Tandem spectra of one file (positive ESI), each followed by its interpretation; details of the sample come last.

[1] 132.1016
strong (>30%): 86.097 [C5H12N+ (loss of CH2O2)]
medium (5-30%): 92.050 109.075 120.068 118.061 119.060 117.057 95.063 94.065 91.053
ID: Ion C6H14NO2+, likely [M+H]+ of C6H13NO2; structure open. Likely class: Carboxylic acids and derivatives. Confidence 0.91. Retention 23 s.
Structure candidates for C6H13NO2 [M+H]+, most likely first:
- Leucine, CC(C)CC(N)C(=O)O 0.13
- Norleucine, CCCCC(N)C(=O)O 0.07
- other 0.80

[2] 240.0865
strong (>30%): 122.023 [C6H4NO2+] 112.039 [C5H6NO2+] 140.034 [C6H6NO3+] 136.075 [C8H10NO+] 179.056 94.028 [C5H4NO+] 84.081 [C5H10N+] 148.112
medium (5-30%): 224.091 175.121
ID: Ion C11H14NO5+, likely [M+H]+ of C11H13NO5; structure open. Confidence 0.94. Retention 27 s.

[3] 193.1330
strong (>30%): 193.133 [C11H17N2O+ (precursor)]
medium (5-30%): 135.092 [C8H11N2+ (loss of C3H6O)] 175.123 [C11H15N2+ (loss of H2O)] 149.107 [C9H13N2+ (loss of C2H4O)] 136.099
weak (<5%): 84.081 [C5H10N+] 163.121 107.050 [C7H7O+ (loss of C4H10N2)] 135.042 132.082 [C9H10N+ (loss of C2H7NO)]
ID: Tentative composition C11H17N2O+. Confidence 0.85. Retention 32 s.

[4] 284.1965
strong (>30%): 189.138 [C12H17N2+ (loss of C2H9NO3)] 284.196 267.170 [C14H23N2O3+ (loss of NH3)] 231.149 [C14H19N2O+ (loss of 2 H2O + NH3)] 177.138 [C11H17N2+] 249.160 [C14H21N2O2+ (loss of H2O + NH3)] 147.091 [C9H11N2+] 148.098 [C6H14NO3+]
medium (5-30%): 122.083 [C4H12NO3+] 230.165 [C14H20N3+ (loss of 3 H2O)]
ID: Ion C14H26N3O3+, likely [M+H]+ of C14H25N3O3; structure open. Likely class: Diazines. Confidence 0.83. Retention 71 s.

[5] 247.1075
strong (>30%): 156.081 [C11H10N+ (loss of C2H5NO3)]
medium (5-30%): 215.081 [C12H11N2O2+ (loss of CH4O)] 230.103 129.070 [C10H9+] 217.097 [C12H13N2O2+ (loss of CH2O)] 130.066 [C9H8N+] 170.059 [C11H8NO+ (loss of C2H7NO2)] 202.071 144.081 [C10H10N+] 218.103
ID: Composition C13H15N2O3+; not identified further. Confidence 1.00. Retention 124 s.
Structure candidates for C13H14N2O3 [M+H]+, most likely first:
- O=C(O)C1Cc2c([nH]c3ccccc23)C(CO)N1 0.18
- other 0.82

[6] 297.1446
strong (>30%): 297.144 [C14H21N2O5+ (precursor)] 251.139 [C13H19N2O3+ (loss of CH2O2)] 108.045 [C6H6NO+] 126.055 [C6H8NO2+] 166.049 [C8H8NO3+]
medium (5-30%): 122.060 [C7H8NO+] 136.077 [C8H10NO+] 138.056 [C7H8NO2+] 86.096 [C5H12N+] 162.054 [C9H8NO2+]
ID: Ion C14H21N2O5+, likely [M+H]+ of C14H20N2O5; structure open. Likely class: Carboxylic acids and derivatives. Confidence 0.91. Retention 135 s.

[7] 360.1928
strong (>30%): 360.192 [C19H26N3O4+ (precursor)] 189.102 [C11H13N2O+] 120.081 [C8H10N+] 316.202 [C18H26N3O2+ (loss of CO2)] 86.097 [C5H12N+]
medium (5-30%): 273.161 [C16H21N2O2+ (loss of C3H5NO2)] 318.181 [C17H24N3O3+ (loss of C2H2O)] 221.127 84.082 [C5H10N+] 264.159 [C15H22NO3+ (loss of C4H4N2O)]
ID: Tentative composition C19H26N3O4+. Confidence 0.56. Retention 181 s.

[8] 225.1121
strong (>30%): 119.085 [C9H11+] 91.055 [C7H7+] 163.058 133.101 [C10H13+ (loss of C2H4O4)] 137.096 [C9H13O+ (loss of C3H4O3)]
medium (5-30%): 105.070 [C8H9+] 162.054 160.076 117.069 [C9H9+] 120.089
ID: Composition C12H17O4+; not identified further. Confidence 1.00. Retention 194 s.

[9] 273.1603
strong (>30%): 168.081 [C12H10N+] 144.081 [C10H10N+] 196.111 [C14H14N+ (loss of C2H7NO2)] 200.144 [C14H18N+ (loss of C2H3NO2)] 256.134 [C16H18NO2+ (loss of NH3)]
medium (5-30%): 156.080 [C11H10N+] 181.087 169.086 214.085 [C13H12NO2+ (loss of C3H9N)] 154.066 [C11H8N+]
ID: Ion C16H21N2O2+, likely [M+H]+ of C16H20N2O2; structure open. Confidence 0.99. Retention 213 s.
Structure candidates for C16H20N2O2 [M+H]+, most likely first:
- CC(C)CC1NC(C(=O)O)Cc2c1[nH]c1ccccc21 0.25
- CCCCC1NC(C(=O)O)Cc2c1[nH]c1ccccc21 0.06
- CC(C)=CCc1[nH]c2ccccc2c1CC(N)C(=O)O 0.04
- other 0.65

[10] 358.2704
strong (>30%): 86.097 [C5H12N+] 199.180 [C11H23N2O+]
medium (5-30%): 120.081 [C8H10N+] 130.086 [C6H12NO2+] 105.070 [C8H9+] 96.045 [C5H6NO+] 110.071 [C5H8N3+] 87.099 131.050 [C9H7O+] 245.187 [C12H25N2O3+]
ID: Ion C18H36N3O4+, likely [M+H]+ of C18H35N3O4; structure open. Confidence 0.93. Retention 218 s.

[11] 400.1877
strong (>30%): 310.192 [C19H24N3O+ (loss of C2H2O4)] 182.096 [C13H12N+] 84.081 [C5H10N+] 225.102 [C14H13N2O+] 354.182 [C20H24N3O3+ (loss of CH2O2)] 86.097 [C5H12N+]
medium (5-30%): 226.088 [C14H12NO2+] 336.173 [C20H22N3O2+ (loss of CH2O2 + H2O)] 227.117 [C14H15N2O+] 211.094
ID: Tentative composition C21H26N3O5+. Confidence 0.78. Retention 221 s.

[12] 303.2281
strong (>30%): 144.138 [C8H18NO+]
medium (5-30%): 180.102 154.122 [C9H16NO+] 145.140 74.061 [C3H8NO+]
weak (<5%): 126.129 [C8H16N+] 285.220 [C15H29N2O3+ (loss of H2O)] 146.097 124.076 188.095
ID: Ion C15H31N2O4+, likely [M+H]+ of C15H30N2O4; structure open. Confidence 0.95. Retention 225 s.

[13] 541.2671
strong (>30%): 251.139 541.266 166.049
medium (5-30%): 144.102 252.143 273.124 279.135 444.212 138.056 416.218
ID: Not annotated. Retention 230 s.

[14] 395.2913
strong (>30%): 120.081 [C8H10N+] 377.281 [C22H37N2O3+ (loss of H2O)] 342.243 [C22H32NO2+ (loss of 2 H2O + NH3)] 271.168 [C13H23N2O4+] 359.270 [C22H35N2O2+ (loss of 2 H2O)] 201.089 243.174
medium (5-30%): 253.160 121.083 86.097 [C5H12N+]
ID: Tentative composition C22H39N2O4+. Confidence 0.81. Retention 237 s.

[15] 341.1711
strong (>30%): 182.081 [C9H12NO3+] 166.086 [C9H12NO2+]
medium (5-30%): 140.071 [C7H10NO2+] 154.086 [C8H12NO2+] 164.071 [C9H10NO2+] 126.055 [C6H8NO2+] 341.173 [C16H25N2O6+ (precursor)] 166.050 [C8H8NO3+] 130.065 [C9H8N+] 139.063
ID: Composition C16H25N2O6+; not identified further. Confidence 0.99. Retention 239 s.

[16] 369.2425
strong (>30%): 197.133 [C15H17+] 287.164 [C18H23O3+ (loss of C6H10)] 223.148 [C17H19+] 171.116 [C13H15+] 169.101 [C13H13+] 353.248 261.148 [C16H21O3+] 145.101 [C11H13+] 313.180 [C20H25O3+ (loss of C4H8)] 143.085 [C11H11+]
ID: Composition C24H33O3+; not identified further. Likely class: Steroids and steroid derivatives. Confidence 0.97. Retention 262 s.

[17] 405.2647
strong (>30%): 369.244 [C24H33O3+ (loss of 2 H2O)] 331.209 159.117 [C12H15+] 145.101 [C11H13+] 171.117 [C13H15+] 261.148 [C16H21O3+] 197.133 [C15H17+] 353.248 387.253 [C24H35O4+ (loss of H2O)] 323.238 [C23H31O+ (loss of CH6O4)]
ID: Composition C24H37O5+; not identified further. Likely class: Steroids and steroid derivatives. Confidence 0.98. Retention 263 s.
Structure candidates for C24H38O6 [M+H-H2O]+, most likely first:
- CC(CC(O)C(=O)O)C1CCC2C3C(=O)CC4CC(O)CCC4(C)C3CC(O)C12C (in silico) 0.11
- CC(CCC(=O)O)C1CCC2C3C(O)CC4CC(O)CCC4(C)C3C(=O)C(O)C12C 0.03
- other 0.86

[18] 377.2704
strong (>30%): 341.249 [C23H33O2+ (loss of 2 H2O)]
medium (5-30%): 171.117 [C13H15+] 159.116 [C12H15+] 147.117 [C11H15+] 281.226 [C21H29+ (loss of C2H8O4)] 161.132 [C12H17+] 323.237 [C23H31O+ (loss of 3 H2O)] 199.148 [C15H19+] 133.101 [C10H13+] 213.165 [C16H21+]
ID: Composition C23H37O4+; not identified further. Likely class: Steroids and steroid derivatives. Confidence 1.00. Retention 267 s.

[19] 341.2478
strong (>30%): 341.247 [C23H33O2+ (precursor)] 213.164 [C16H21+] 105.070 [C8H9+] 159.117 [C12H15+] 119.085 [C9H11+] 107.086 [C8H11+] 133.101 [C10H13+] 131.086 [C10H11+] 157.101 [C12H13+] 147.117 [C11H15+]
ID: Composition C23H33O2+; not identified further. Likely class: Steroids and steroid derivatives. Confidence 1.00. Possibly an in-source product of scan 18. Retention 269 s.

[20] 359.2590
strong (>30%): 341.247 [C23H33O2+ (loss of H2O)] 213.164 [C16H21+] 159.117 [C12H15+] 185.134 [C14H17+] 171.117 [C13H15+] 105.070 [C8H9+] 199.148 [C15H19+] 147.117 [C11H15+] 133.101 [C10H13+]
medium (5-30%): 173.132 [C13H17+]
ID: Composition C23H35O3+; not identified further. Confidence 1.00. Retention 269 s.

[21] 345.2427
strong (>30%): 253.195 [C19H25+ (loss of C3H8O3)] 159.117 [C12H15+] 327.232 [C22H31O2+ (loss of H2O)] 121.101 [C9H13+] 147.117 [C11H15+] 161.133 [C12H17+] 145.101 [C11H13+] 133.101 [C10H13+] 254.200
medium (5-30%): 185.133 [C14H17+]
ID: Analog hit: a known compound | CC1(C(=O)O)CCCC2(C)C1CCC13CC(CCC21)C1(CO)OC31 | [M+H-H2O]+ | delta +28.0313 | +C2H4. (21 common, 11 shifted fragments) Ion formula C22H33O3+. The formula is firmer than the structure. Retention 271 s.

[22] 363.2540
strong (>30%): 253.195 [C19H25+] 327.232 [C22H31O2+ (loss of 2 H2O)] 159.117 [C12H15+] 161.132 [C12H17+] 251.181 [C19H23+] 281.225 [C21H29+ (loss of CH6O4)] 147.117 [C11H15+] 145.101 [C11H13+] 299.238 [C21H31O+ (loss of CH2O2 + H2O)] 121.101 [C9H13+]
ID: Ion C22H35O4+, likely [M+H]+ of C22H34O4; structure open. Likely class: Steroids and steroid derivatives. Confidence 0.81. Retention 272 s.
Structure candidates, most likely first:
- Dinorhyocholic acid, CC(C(=O)O)C1CCC2C3C(O)C(O)C4CC(O)CCC4(C)C3CCC12C as [M+H-H2O]+ 0.12
- CC1C(=O)OC2CC3C4CCC5CC(O)C(O)CC5(C)C4CCC3(C)C21 as [M+H]+ 0.09
- CC(C(=O)O)C1CCC2C3CCC4CC(O)CCC4(C)C3C(=O)CC12C as [M+H]+ 0.08
- Dinoravicholic acid, CC(C(=O)O)C1C(O)CC2C3C(O)CC4CC(O)CCC4(C)C3CCC21C as [M+H-H2O]+ 0.07
- other 0.64

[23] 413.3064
strong (>30%): 253.196 [C19H25+] 395.294 [C27H39O2+ (loss of H2O)] 211.148 [C16H19+] 95.085 [C7H11+] 159.117 [C12H15+] 145.101 [C11H13+] 147.117 [C11H15+] 141.091 173.131 [C13H17+] 185.134 [C14H17+]
ID: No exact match. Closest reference: trihydroxycholestanoic acid, CC(CCCC(C)C1CCC2C3C(O)CC4CC(O)CCC4(C)C3CC(O)C12C)C(=O)O ([M+H-2H2O]+ 415.3207), shifted by -2.0157 (-H2). 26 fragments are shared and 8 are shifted. Ion formula C27H41O3+. The formula is firmer than the structure. Retention 277 s.

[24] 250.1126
strong (>30%): 182.049 [C6H8N5S+ (loss of C5H8)] 134.046 [C5H4N5+]
medium (5-30%): 165.024 [C6H5N4S+ (loss of C5H11N)] 183.053 184.045 194.050 [C7H8N5S+ (loss of C4H8)]
weak (<5%): 145.099 109.051 [C4H5N4+] 105.069 123.089
ID: Ion C11H16N5S+, likely [M+H]+ of C11H15N5S; structure open. Likely class: Imidazopyrimidines. Confidence 0.96. Retention 278 s.
Structure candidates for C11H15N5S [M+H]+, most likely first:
- N-(3-methylbut-2-enyl)-2-methylsulfanyl-7H-purin-6-amine, CSc1nc(NCC=C(C)C)c2[nH]cnc2n1 0.34
- other 0.66

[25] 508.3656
strong (>30%): 100.076 [C5H10NO+] 337.255 118.087 [C5H12NO2+] 505.312 413.265
medium (5-30%): 456.307 [C28H42NO4+ (loss of CH8O2)] 355.267 159.117 [C12H15+] 506.306 149.096 [C10H13O+]
ID: Composition C29H50NO6+; not identified further. Likely class: Steroids and steroid derivatives. Confidence 0.96. Retention 292 s.

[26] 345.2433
strong (>30%): 253.196 [C19H25+ (loss of C3H8O3)] 327.232 [C22H31O2+ (loss of H2O)] 254.202 145.101 [C11H13+]
medium (5-30%): 159.117 [C12H15+] 171.116 [C13H15+] 239.180 [C18H23+] 143.086 [C11H11+] 147.118 [C11H15+] 157.101 [C12H13+]
ID: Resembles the [M+H-2H2O]+ spectrum of a known compound (CC(CCCC(=O)O)C1CCC2C3C(O)CC4CC(O)CCC4(C)C3CC(O)C12C, m/z 387.2894); the precursor differs by -C3H6. (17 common, 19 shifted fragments) That gives C22H33O3+. The formula is firmer than the structure. Retention 293 s.

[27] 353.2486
strong (>30%): 145.102 [C11H13+] 185.131 [C14H17+] 143.086 [C11H11+] 235.151 [C18H19+] 183.118 [C14H15+] 225.164 [C17H21+] 209.134 [C16H17+] 297.186 [C20H25O2+ (loss of C4H8)] 157.102 [C12H13+] 245.154 [C16H21O2+]
ID: Composition C24H33O2+; not identified further. Likely class: Steroids and steroid derivatives. May be an in-source fragment. Confidence 1.00. Retention 302 s.

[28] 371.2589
strong (>30%): 355.264 159.117 [C12H15+] 147.117 [C11H15+] 161.132 [C12H17+] 353.248 [C24H33O2+ (loss of H2O)] 145.102 [C11H13+] 173.133 [C13H17+] 135.116 [C10H15+] 119.086 [C9H11+] 199.148 [C15H19+]
ID: Level 3: related to the [M+H-H2O]+ ion of a known compound, CC(CCC(=O)O)C1CCC2C3C(O)CC4CC(=O)CCC4(C)C3CCC12C, with -H2 (-2.0157 Da). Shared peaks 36, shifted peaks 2. That gives C24H35O3+. The formula is firmer than the structure. Retention 313 s.

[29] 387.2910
strong (>30%): 369.282 [C25H37O2+ (loss of H2O)] 213.165 [C16H21+]
medium (5-30%): 159.117 [C12H15+] 199.148 [C15H19+] 157.102 [C12H13+] 147.118 [C11H15+] 145.102 [C11H13+] 185.136 161.133 [C12H17+] 133.103 [C10H13+]
ID: Composition C25H39O3+; not identified further. Confidence 1.00. Retention 361 s.

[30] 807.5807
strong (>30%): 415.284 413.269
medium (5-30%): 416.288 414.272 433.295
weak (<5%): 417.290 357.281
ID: Composition C48H80NaO8+; not identified further. Confidence 1.00. Retention 365 s.

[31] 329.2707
strong (>30%): 279.234 [C18H31O2+ (loss of CH6O2)] 95.087 [C7H11+] 261.222 [C18H29O+ (loss of CH8O3)] 121.102 [C9H13+] 93.071 [C7H9+] 109.102 [C8H13+] 81.071 [C6H9+] 107.086 [C8H11+] 139.113 123.117 [C9H15+]
ID: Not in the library, but it fragments like 8-hydroxy-8-(3-octyloxiran-2-yl)octanoic acid (CCCCCCCCC1OC1C(O)CCCCCCC(=O)O) offset by +14.0157 = +CH2. (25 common, 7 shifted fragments) That gives C19H36O4 ([M+H]+). Likely change: one more CH2 (methylated form or homolog). Treat the relationship as a lead only. Retention 390 s.

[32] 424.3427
strong (>30%): 149.097 [C10H13O+] 424.344 [C25H46NO4+ (precursor)] 85.030 [C4H5O2+]
medium (5-30%): 150.100 121.101 [C9H13+] 145.101 [C11H13+] 95.086 [C7H11+] 317.182 335.193 189.128 [C13H17O+]
ID: Lipid: CAR 18:2 (C25H45NO4, [M+H]+). Double-bond position and branching are not determined. Retention 396 s.

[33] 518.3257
strong (>30%): 184.074 459.251 [C21H41NaO7P+ (loss of C3H9N)]
medium (5-30%): 104.108 [C5H14NO+] 460.256 146.982 [C2H5NaO4P+] 313.276 [C19H37O3+] 518.325 [C24H50NNaO7P+ (precursor)] 86.098 [C5H12N+]
weak (<5%): 125.001 314.280
ID: Composition C24H50NNaO7P+; not identified further. Likely class: Glycerophospholipids. Confidence 1.00. Retention 400 s.

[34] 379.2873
strong (>30%): 123.045 [C7H7O2+]
medium (5-30%): 361.276 [C23H37O3+ (loss of H2O)] 124.049 333.280 [C22H37O2+ (loss of CH2O2)]
weak (<5%): 137.059 163.075 362.283
ID: Composition C23H39O4+; not identified further. Confidence 0.93. Retention 426 s.

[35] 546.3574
strong (>30%): 487.283 [C23H45NaO7P+ (loss of C3H9N)] 488.287
medium (5-30%): 104.109 [C5H14NO+] 546.356 [C26H54NNaO7P+ (precursor)] 146.983 184.075 341.308 [C21H41O3+] 123.042
weak (<5%): 342.308 489.288
ID: Level 3: C26H54NO7P | [M+Na]+ | LPC 18:0 or isomer. The spectrum gives chain length, not branching or attachment site. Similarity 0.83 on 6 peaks. Retention 437 s.

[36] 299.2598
strong (>30%): 141.128 [C9H17O+] 95.086 [C7H11+] 81.071 [C6H9+] 123.117 [C9H15+] 109.102 [C8H13+] 107.086 [C8H11+] 71.087 [C5H11+]
medium (5-30%): 105.070 [C8H9+] 79.055 91.056 [C7H7+]
ID: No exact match. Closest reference: FA 18:2 ([M+H]+ 281.2475), shifted by +18.0106 (+H2O). (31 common, 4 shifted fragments) Ion formula C18H35O3+. The scaffold is a hypothesis. Retention 440 s.

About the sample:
Source: Mus musculus
Instrument: maXis
Preparation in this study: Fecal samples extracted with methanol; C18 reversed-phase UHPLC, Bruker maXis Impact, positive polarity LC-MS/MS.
Extract: methanol
Material: feces
Method: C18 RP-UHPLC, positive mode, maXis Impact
Title: SEED Mouse Fecal
